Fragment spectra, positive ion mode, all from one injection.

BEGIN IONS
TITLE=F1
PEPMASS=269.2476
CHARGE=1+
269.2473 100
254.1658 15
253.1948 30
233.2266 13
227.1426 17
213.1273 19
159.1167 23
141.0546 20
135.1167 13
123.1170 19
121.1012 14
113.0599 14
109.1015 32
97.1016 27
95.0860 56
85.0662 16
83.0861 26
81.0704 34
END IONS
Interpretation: Composition C17H33O2+; not identified further. Confidence 0.99. tR 5.5 min.
Peak assignments: 81.0704 C6H9+ | 83.0861 C6H11+ | 95.0860 C7H11+ | 97.1016 C7H13+ | 109.1015 C8H13+ | 113.0599 C6H9O2+ | 121.1012 C9H13+ | 123.1170 C9H15+ | 135.1167 C10H15+ | 233.2266 C17H29+ (2 H2O lost) | 269.2473 C17H33O2+ precursor

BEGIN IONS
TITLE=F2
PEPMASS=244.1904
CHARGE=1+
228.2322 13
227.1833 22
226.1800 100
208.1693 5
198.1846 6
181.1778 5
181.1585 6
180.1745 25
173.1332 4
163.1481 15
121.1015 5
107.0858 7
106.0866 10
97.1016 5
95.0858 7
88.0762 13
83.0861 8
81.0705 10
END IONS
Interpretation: Ion C13H26NO3+, likely [M+H]+ of C13H25NO3; structure open. Class: Fatty Acyls. Confidence 0.95. tR 3.7 min.
Peak assignments: 81.0705 C6H9+ | 83.0861 C6H11+ | 88.0762 C4H10NO+ | 95.0858 C7H11+ | 97.1016 C7H13+ | 106.0866 C4H12NO2+ | 107.0858 C8H11+ | 121.1015 C9H13+ | 163.1481 C12H19+ (CH7NO3 lost) | 180.1745 C12H22N+ (CH2O2 + H2O lost) | 181.1585 C12H21O+ (CH5NO2 lost) | 198.1846 C12H24NO+ (CH2O2 lost) | 208.1693 C13H22NO+ (2 H2O lost) | 226.1800 C13H24NO2+ (H2O lost)
Chance of each structure for C13H25NO3 [M+H]+: 13-amino-13-oxotridecanoic acid, NC(=O)CCCCCCCCCCCC(=O)O (in silico) 0.21 | other 0.79

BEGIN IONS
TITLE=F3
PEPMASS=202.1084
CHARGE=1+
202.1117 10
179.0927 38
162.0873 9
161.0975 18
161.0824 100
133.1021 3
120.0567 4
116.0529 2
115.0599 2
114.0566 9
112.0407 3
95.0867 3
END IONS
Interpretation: Composition C10H12N5+; not identified further. Confidence 0.99. tR 0.3 min.
Peak assignments: 161.0824 C8H9N4+ (C2H3N lost)

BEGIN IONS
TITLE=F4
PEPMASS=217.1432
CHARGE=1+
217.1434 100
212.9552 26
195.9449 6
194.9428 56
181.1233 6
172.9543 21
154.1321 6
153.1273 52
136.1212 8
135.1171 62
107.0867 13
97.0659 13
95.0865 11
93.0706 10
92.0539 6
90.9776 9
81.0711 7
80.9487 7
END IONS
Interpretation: Ion C11H21O4+, likely [M+H]+ of C11H20O4; structure open. Confidence 0.92. tR 3.6 min.
Peak assignments: 93.0706 C7H9+ | 95.0865 C7H11+ | 97.0659 C6H9O+ | 135.1171 C10H15+ (CH6O4 lost) | 153.1273 C10H17O+ (CH2O2 + H2O lost) | 181.1233 C11H17O2+ (2 H2O lost) | 217.1434 C11H21O4+ precursor
Chance of each structure for C11H20O4 [M+H]+: Undecanedioic acid, O=C(O)CCCCCCCCCC(=O)O 0.30 | other 0.70

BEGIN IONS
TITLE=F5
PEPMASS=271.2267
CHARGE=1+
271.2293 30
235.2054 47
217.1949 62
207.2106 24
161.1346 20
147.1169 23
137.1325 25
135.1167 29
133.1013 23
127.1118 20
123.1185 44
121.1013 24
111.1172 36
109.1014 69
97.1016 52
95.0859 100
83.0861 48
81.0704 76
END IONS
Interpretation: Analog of 12-Hydroxy lauric acid (O=C(O)CCCCCCCCCCCO); mass difference +54.0470, +C4H6. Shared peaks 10, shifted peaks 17. That gives C16H30O3 ([M+H]+). The formula is firmer than the structure. tR 5.3 min.
Peak assignments: 81.0704 C6H9+ | 83.0861 C6H11+ | 95.0859 C7H11+ | 97.1016 C7H13+ | 109.1014 C8H13+ | 111.1172 C8H15+ | 121.1013 C9H13+ | 127.1118 C8H15O+ | 133.1013 C10H13+ | 135.1167 C10H15+ | 137.1325 C10H17+ | 147.1169 C11H15+ | 217.1949 C16H25+ (3 H2O lost) | 235.2054 C16H27O+ (2 H2O lost) | 271.2293 C16H31O3+ precursor

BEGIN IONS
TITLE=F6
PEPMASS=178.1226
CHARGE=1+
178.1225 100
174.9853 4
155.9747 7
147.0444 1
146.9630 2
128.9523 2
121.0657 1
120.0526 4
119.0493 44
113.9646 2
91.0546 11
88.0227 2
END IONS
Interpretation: Composition C11H16NO+; not identified further. Confidence 1.00. tR 3.1 min.
Peak assignments: 91.0546 C7H7+ (C4H9NO lost) | 119.0493 C8H7O+ (C3H9N lost) | 178.1225 C11H16NO+ precursor

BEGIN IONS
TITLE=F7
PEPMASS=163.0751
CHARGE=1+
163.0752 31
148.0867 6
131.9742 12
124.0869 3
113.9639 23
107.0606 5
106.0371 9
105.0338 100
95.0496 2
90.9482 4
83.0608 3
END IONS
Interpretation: Composition C10H11O2+; not identified further. Possibly formed in the source. Confidence 0.92. tR 5.4 min.
Peak assignments: 105.0338 C7H5O+ (C3H6O lost) | 163.0752 C10H11O2+ precursor

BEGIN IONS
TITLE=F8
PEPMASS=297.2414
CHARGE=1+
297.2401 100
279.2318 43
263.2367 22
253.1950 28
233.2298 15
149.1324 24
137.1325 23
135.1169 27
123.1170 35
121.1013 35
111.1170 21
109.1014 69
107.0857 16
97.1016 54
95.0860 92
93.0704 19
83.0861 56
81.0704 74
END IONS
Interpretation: Tentative: FA 18:2;O (C18H32O3, [M+H]+). Only the carbons, unsaturation and extra oxygens of the chain are known. Compound class: fatty acid. tR 5.5 min.
Peak assignments: 81.0704 C6H9+ | 83.0861 C6H11+ | 93.0704 C7H9+ | 95.0860 C7H11+ | 97.1016 C7H13+ | 107.0857 C8H11+ | 109.1014 C8H13+ | 111.1170 C8H15+ | 121.1013 C9H13+ | 123.1170 C9H15+ | 135.1169 C10H15+ | 137.1325 C10H17+ | 149.1324 C11H17+ | 279.2318 C18H31O2+ (H2O lost) | 297.2401 C18H33O3+ precursor

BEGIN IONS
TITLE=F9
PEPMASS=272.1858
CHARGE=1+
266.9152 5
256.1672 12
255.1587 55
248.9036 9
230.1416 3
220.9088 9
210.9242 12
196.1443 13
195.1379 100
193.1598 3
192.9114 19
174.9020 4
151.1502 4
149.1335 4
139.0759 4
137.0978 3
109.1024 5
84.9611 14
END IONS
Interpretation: Ion C14H26NO4+, likely [M+NH4]+ of C14H22O4; structure open. Confidence 0.97. tR 4.3 min.
Peak assignments: 195.1379 C12H19O2+ (C2H7NO2 lost) | 255.1587 C14H23O4+ (NH3 lost)

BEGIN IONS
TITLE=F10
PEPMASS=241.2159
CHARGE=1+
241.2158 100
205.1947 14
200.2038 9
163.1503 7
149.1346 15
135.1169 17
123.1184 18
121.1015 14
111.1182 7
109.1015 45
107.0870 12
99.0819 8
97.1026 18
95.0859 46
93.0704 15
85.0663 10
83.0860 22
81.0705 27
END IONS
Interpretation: Composition C15H29O2+; not identified further. This ion alone may not settle the call. Confidence 0.98. tR 5.3 min.
Peak assignments: 81.0705 C6H9+ | 83.0860 C6H11+ | 93.0704 C7H9+ | 95.0859 C7H11+ | 109.1015 C8H13+ | 121.1015 C9H13+ | 205.1947 C15H25+ (2 H2O lost) | 241.2158 C15H29O2+ precursor

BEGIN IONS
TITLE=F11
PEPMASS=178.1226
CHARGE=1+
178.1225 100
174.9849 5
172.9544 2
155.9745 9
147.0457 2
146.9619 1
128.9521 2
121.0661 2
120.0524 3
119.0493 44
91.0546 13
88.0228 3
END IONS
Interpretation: Composition C11H16NO+; not identified further. Confidence 1.00. tR 2.7 min.
Peak assignments: 91.0546 C7H7+ (C4H9NO lost) | 119.0493 C8H7O+ (C3H9N lost) | 178.1225 C11H16NO+ precursor

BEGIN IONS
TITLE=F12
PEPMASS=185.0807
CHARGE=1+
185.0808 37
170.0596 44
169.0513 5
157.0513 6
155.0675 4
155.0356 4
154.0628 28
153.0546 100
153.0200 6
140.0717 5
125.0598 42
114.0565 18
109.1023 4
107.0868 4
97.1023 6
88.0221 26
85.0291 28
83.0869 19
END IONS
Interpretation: Ion C9H13O4+, likely [M+H]+ of C9H12O4; structure open. Confidence 0.96. tR 0.3 min.
Peak assignments: 85.0291 C4H5O2+ | 97.1023 C7H13+ (C2O4 lost) | 125.0598 C7H9O2+ (C2H4O2 lost) | 153.0546 C8H9O3+ (CH4O lost) | 154.0628 C8H10O3+• | 185.0808 C9H13O4+ precursor

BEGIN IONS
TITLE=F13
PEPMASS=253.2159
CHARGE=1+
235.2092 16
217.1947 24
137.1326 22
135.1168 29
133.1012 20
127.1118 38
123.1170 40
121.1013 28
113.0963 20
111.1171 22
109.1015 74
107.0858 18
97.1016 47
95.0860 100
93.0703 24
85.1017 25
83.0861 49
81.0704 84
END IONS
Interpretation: Composition C16H29O2+; not identified further. Confidence 1.00. tR 5.3 min.
Peak assignments: 81.0704 C6H9+ | 83.0861 C6H11+ | 85.1017 C6H13+ | 93.0703 C7H9+ | 95.0860 C7H11+ | 97.1016 C7H13+ | 107.0858 C8H11+ | 109.1015 C8H13+ | 111.1171 C8H15+ | 113.0963 C7H13O+ | 121.1013 C9H13+ | 123.1170 C9H15+ | 127.1118 C8H15O+ | 133.1012 C10H13+ | 135.1168 C10H15+ | 137.1326 C10H17+ | 217.1947 C16H25+ (2 H2O lost)

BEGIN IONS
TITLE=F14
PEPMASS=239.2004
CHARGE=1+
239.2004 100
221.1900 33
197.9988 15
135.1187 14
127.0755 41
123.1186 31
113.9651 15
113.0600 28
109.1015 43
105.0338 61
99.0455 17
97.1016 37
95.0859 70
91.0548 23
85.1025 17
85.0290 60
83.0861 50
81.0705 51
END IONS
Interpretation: Composition C15H27O2+; not identified further. Confidence 0.99. tR 5.5 min.
Peak assignments: 81.0705 C6H9+ | 83.0861 C6H11+ | 85.0290 C4H5O2+ | 91.0548 C7H7+ | 95.0859 C7H11+ | 97.1016 C7H13+ | 109.1015 C8H13+ | 113.0600 C6H9O2+ | 127.0755 C7H11O2+ | 221.1900 C15H25O+ (H2O lost) | 239.2004 C15H27O2+ precursor

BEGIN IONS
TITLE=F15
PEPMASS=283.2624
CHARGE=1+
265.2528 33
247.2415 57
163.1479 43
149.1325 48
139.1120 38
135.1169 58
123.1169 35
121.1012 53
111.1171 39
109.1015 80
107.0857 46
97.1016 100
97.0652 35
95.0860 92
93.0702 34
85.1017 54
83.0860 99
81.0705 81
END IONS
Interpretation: Tentative: FA 18:1 (C18H34O2, [M+H]+). Compound class: fatty acid. tR 5.4 min.
Peak assignments: 81.0705 C6H9+ | 83.0860 C6H11+ | 85.1017 C6H13+ | 93.0702 C7H9+ | 95.0860 C7H11+ | 97.0652 C6H9O+ | 97.1016 C7H13+ | 107.0857 C8H11+ | 109.1015 C8H13+ | 111.1171 C8H15+ | 121.1012 C9H13+ | 123.1169 C9H15+ | 135.1169 C10H15+ | 139.1120 C9H15O+ | 149.1325 C11H17+ | 247.2415 C18H31+ (2 H2O lost) | 265.2528 C18H33O+ (H2O lost)

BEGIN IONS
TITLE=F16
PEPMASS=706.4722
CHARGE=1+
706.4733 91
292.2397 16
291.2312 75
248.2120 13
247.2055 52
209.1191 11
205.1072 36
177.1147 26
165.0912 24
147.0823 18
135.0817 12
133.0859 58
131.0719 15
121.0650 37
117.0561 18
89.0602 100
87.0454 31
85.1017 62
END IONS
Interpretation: Composition C36H68NO12+; not identified further. Confidence 0.93. tR 5.6 min.
Peak assignments: 85.1017 C6H13+ | 89.0602 C4H9O2+ | 121.0650 C8H9O+ | 133.0859 C6H13O3+ | 165.0912 C10H13O2+ | 177.1147 C11H15NO+• | 205.1072 C9H17O5+ | 209.1191 C15H15N+• | 247.2055 C17H27O+ | 291.2312 C19H31O2+ | 292.2397 C19H32O2+• | 706.4733 C36H68NO12+ precursor

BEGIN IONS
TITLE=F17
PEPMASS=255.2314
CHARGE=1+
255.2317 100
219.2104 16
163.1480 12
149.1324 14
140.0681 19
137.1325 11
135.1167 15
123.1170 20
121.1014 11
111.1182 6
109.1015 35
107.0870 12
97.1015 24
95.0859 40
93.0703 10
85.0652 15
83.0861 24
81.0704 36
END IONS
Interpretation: Composition C16H31O2+; not identified further. Confidence 1.00. tR 5.4 min.
Peak assignments: 81.0704 C6H9+ | 83.0861 C6H11+ | 85.0652 C5H9O+ | 93.0703 C7H9+ | 95.0859 C7H11+ | 97.1015 C7H13+ | 109.1015 C8H13+ | 121.1014 C9H13+ | 123.1170 C9H15+ | 135.1167 C10H15+ | 137.1325 C10H17+ | 219.2104 C16H27+ (2 H2O lost) | 255.2317 C16H31O2+ precursor

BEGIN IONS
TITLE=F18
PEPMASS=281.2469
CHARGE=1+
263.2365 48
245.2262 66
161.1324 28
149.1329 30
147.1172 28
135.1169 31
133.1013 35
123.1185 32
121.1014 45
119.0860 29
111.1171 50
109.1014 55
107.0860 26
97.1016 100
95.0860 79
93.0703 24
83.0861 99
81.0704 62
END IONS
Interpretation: Composition C18H33O2+; not identified further. Confidence 1.00. tR 5.3 min.
Peak assignments: 81.0704 C6H9+ | 83.0861 C6H11+ | 93.0703 C7H9+ | 95.0860 C7H11+ | 97.1016 C7H13+ | 107.0860 C8H11+ | 109.1014 C8H13+ | 111.1171 C8H15+ | 119.0860 C9H11+ | 121.1014 C9H13+ | 133.1013 C10H13+ | 135.1169 C10H15+ | 147.1172 C11H15+ | 149.1329 C11H17+ | 245.2262 C18H29+ (2 H2O lost) | 263.2365 C18H31O+ (H2O lost)

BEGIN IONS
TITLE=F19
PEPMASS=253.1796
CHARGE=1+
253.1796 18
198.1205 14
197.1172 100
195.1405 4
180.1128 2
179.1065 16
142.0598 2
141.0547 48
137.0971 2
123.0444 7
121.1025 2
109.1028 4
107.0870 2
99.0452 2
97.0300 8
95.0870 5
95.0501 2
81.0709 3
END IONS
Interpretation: Ion C15H25O3+, likely [M+H]+ of C15H24O3; structure open. Confidence 0.92. tR 5.0 min.
Peak assignments: 123.0444 C7H7O2+ | 141.0547 C7H9O3+ | 179.1065 C11H15O2+ (C4H10O lost) | 197.1172 C11H17O3+ (C4H8 lost) | 253.1796 C15H25O3+ precursor

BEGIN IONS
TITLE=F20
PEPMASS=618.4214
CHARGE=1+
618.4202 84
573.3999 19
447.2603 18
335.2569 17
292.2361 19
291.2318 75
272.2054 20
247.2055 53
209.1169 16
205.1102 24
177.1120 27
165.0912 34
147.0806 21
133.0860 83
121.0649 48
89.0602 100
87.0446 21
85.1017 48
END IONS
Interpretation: Composition C32H60NO10+; not identified further. Confidence 0.98. tR 5.6 min.
Peak assignments: 85.1017 C6H13+ | 87.0446 C4H7O2+ | 89.0602 C4H9O2+ | 121.0649 C8H9O+ | 133.0860 C6H13O3+ | 147.0806 C10H11O+ | 165.0912 C10H13O2+ | 177.1120 C8H17O4+ | 205.1102 C12H15NO2+• | 209.1169 C12H17O3+ | 247.2055 C17H27O+ | 291.2318 C19H31O2+ | 335.2569 C21H35O3+ | 447.2603 C22H39O9+ | 573.3999 C31H57O9+ (CH3NO lost) | 618.4202 C32H60NO10+ precursor

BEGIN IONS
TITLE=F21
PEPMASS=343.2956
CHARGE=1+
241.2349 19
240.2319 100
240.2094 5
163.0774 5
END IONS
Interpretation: Composition C19H39N2O3+; not identified further. Class: Carboxylic acids and derivatives. Confidence 1.00. tR 4.3 min.
Peak assignments: 240.2319 C15H30NO+

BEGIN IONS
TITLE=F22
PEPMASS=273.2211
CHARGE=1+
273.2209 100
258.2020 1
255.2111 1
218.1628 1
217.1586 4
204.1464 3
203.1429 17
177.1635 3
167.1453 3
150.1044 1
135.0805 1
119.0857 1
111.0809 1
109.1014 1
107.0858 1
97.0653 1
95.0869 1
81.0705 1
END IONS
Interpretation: Composition C19H29O+; not identified further. Confidence 0.99. tR 5.6 min.
Peak assignments: 81.0705 C6H9+ | 97.0653 C6H9O+ | 107.0858 C8H11+ | 109.1014 C8H13+ | 111.0809 C7H11O+ | 119.0857 C9H11+ | 135.0805 C9H11O+ | 177.1635 C13H21+ (C6H8O lost) | 203.1429 C14H19O+ (C5H10 lost) | 217.1586 C15H21O+ (C4H8 lost) | 255.2111 C19H27+ (H2O lost) | 273.2209 C19H29O+ precursor

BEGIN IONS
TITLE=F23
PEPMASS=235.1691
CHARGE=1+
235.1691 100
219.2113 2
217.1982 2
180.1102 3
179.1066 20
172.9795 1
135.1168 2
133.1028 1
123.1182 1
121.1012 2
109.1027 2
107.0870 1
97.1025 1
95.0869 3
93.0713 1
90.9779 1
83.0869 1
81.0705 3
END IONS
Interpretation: Composition C15H23O2+; not identified further. Confidence 0.98. tR 5.3 min.
Peak assignments: 81.0705 C6H9+ | 121.1012 C9H13+ | 135.1168 C10H15+ | 179.1066 C11H15O2+ (C4H8 lost) | 235.1691 C15H23O2+ precursor

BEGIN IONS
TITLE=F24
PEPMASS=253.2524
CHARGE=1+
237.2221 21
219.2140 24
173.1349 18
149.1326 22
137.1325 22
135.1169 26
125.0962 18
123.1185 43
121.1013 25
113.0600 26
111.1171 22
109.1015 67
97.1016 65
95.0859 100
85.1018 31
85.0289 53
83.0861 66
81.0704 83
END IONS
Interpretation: Composition C17H33O+; not identified further. Confidence 1.00. tR 5.6 min.
Peak assignments: 81.0704 C6H9+ | 83.0861 C6H11+ | 85.1018 C6H13+ | 95.0859 C7H11+ | 97.1016 C7H13+ | 109.1015 C8H13+ | 111.1171 C8H15+ | 121.1013 C9H13+ | 125.0962 C8H13O+ | 135.1169 C10H15+ | 137.1325 C10H17+ | 237.2221 C16H29O+ (CH4 lost)
Chance of each structure: Methyl hexadecanoate, CCCCCCCCCCCCCCCC(=O)OC as [M+H-H2O]+ 0.06 | FA 17:0, CCCCCCCCCCCCCCCCC(=O)O as [M+H-H2O]+ 0.06 | heptadec-10-en-2-one, CCCCCCC=CCCCCCCCC(C)=O as [M+H]+ 0.05 | 4-hydroxyheptadecan-6-one, CCCCCCCCCCCC(=O)CC(O)CCC as [M+H-H2O]+ 0.04 | other 0.79

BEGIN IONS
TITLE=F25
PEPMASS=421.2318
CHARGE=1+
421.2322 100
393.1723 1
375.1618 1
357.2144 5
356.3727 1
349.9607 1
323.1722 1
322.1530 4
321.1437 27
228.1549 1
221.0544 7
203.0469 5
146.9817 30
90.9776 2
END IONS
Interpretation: Ion C18H39NaO7P+, likely [M+Na]+ of C18H39O7P; structure open. Class: Organic phosphoric acids and derivatives. Confidence 0.98. tR 5.3 min.
Peak assignments: 146.9817 C2H5NaO4P+ | 221.0544 C6H15NaO5P+ | 321.1437 C12H27NaO6P+ | 421.2322 C18H39NaO7P+ precursor
Chance of each structure for C18H39O7P [M+Na]+: Tri(butoxyethyl)phosphate, CCCCOCCOP(=O)(OCCOCCCC)OCCOCCCC 0.17 | other 0.83

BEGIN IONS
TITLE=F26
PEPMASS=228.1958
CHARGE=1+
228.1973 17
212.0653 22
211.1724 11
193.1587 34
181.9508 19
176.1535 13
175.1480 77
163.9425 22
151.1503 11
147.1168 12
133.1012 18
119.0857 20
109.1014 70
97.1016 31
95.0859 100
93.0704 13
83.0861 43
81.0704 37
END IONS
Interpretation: Composition C13H26NO2+; not identified further. Confidence 1.00. tR 4.1 min.
Peak assignments: 81.0704 C6H9+ | 83.0861 C6H11+ | 93.0704 C7H9+ | 95.0859 C7H11+ | 97.1016 C7H13+ | 109.1014 C8H13+ | 119.0857 C9H11+ | 133.1012 C10H13+ (C3H13NO2 lost) | 147.1168 C11H15+ (C2H11NO2 lost) | 175.1480 C13H19+ (2 H2O + NH3 lost) | 193.1587 C13H21O+ (H2O + NH3 lost) | 228.1973 C13H26NO2+ precursor

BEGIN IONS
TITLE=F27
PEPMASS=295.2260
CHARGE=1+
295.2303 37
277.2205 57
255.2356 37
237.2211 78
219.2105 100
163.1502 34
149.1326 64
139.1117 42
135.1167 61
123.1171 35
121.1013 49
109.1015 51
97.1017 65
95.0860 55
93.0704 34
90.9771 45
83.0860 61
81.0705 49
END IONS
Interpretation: Composition C18H31O3+; not identified further. Confidence 0.98. tR 5.2 min.
Peak assignments: 81.0705 C6H9+ | 83.0860 C6H11+ | 93.0704 C7H9+ | 95.0860 C7H11+ | 97.1017 C7H13+ | 109.1015 C8H13+ | 121.1013 C9H13+ | 123.1171 C9H15+ | 135.1167 C10H15+ | 139.1117 C9H15O+ | 149.1326 C11H17+ | 219.2105 C16H27+ (C2H4O3 lost) | 237.2211 C16H29O+ (C2H2O2 lost) | 295.2303 C18H31O3+ precursor

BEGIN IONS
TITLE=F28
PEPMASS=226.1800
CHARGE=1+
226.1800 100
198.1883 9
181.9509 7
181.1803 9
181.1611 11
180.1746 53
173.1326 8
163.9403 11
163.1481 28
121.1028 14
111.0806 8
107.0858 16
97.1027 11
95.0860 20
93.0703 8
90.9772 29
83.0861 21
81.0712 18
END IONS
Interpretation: Composition C13H24NO2+; not identified further. Confidence 1.00. tR 3.7 min.
Peak assignments: 83.0861 C6H11+ | 93.0703 C7H9+ | 95.0860 C7H11+ | 107.0858 C8H11+ | 111.0806 C7H11O+ | 163.1481 C12H19+ (CH5NO2 lost) | 173.1326 C13H17+ (2 H2O + NH3 lost) | 180.1746 C12H22N+ (CH2O2 lost) | 226.1800 C13H24NO2+ precursor
Chance of each structure: 13-amino-13-oxotridecanoic acid, NC(=O)CCCCCCCCCCCC(=O)O as [M+H-H2O]+ (in silico) 0.09 | azacyclotetradecane-2,14-dione, O=C1CCCCCCCCCCCC(=O)N1 as [M+H]+ 0.03 | 12-(methylamino)-12-oxododecanoic acid, CNC(=O)CCCCCCCCCCC(=O)O as [M+H-H2O]+ 0.03 | other 0.85

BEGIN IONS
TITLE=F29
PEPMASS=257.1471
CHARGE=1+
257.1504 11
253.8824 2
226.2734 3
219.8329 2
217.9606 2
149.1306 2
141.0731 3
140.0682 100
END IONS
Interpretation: Composition C10H22N2NaO4+; not identified further. Class: Carboxylic acids and derivatives. Confidence 0.96. tR 3.0 min.
Peak assignments: 140.0682 C5H11NNaO2+ | 257.1504 C10H22N2NaO4+ precursor

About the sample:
Listed for the study as a whole: Homo sapiens, environmental samples
MS platform: Orbitrap (Q-Exactive)
Preparation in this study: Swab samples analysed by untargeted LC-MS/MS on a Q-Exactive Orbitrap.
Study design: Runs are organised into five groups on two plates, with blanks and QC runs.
Material: swab
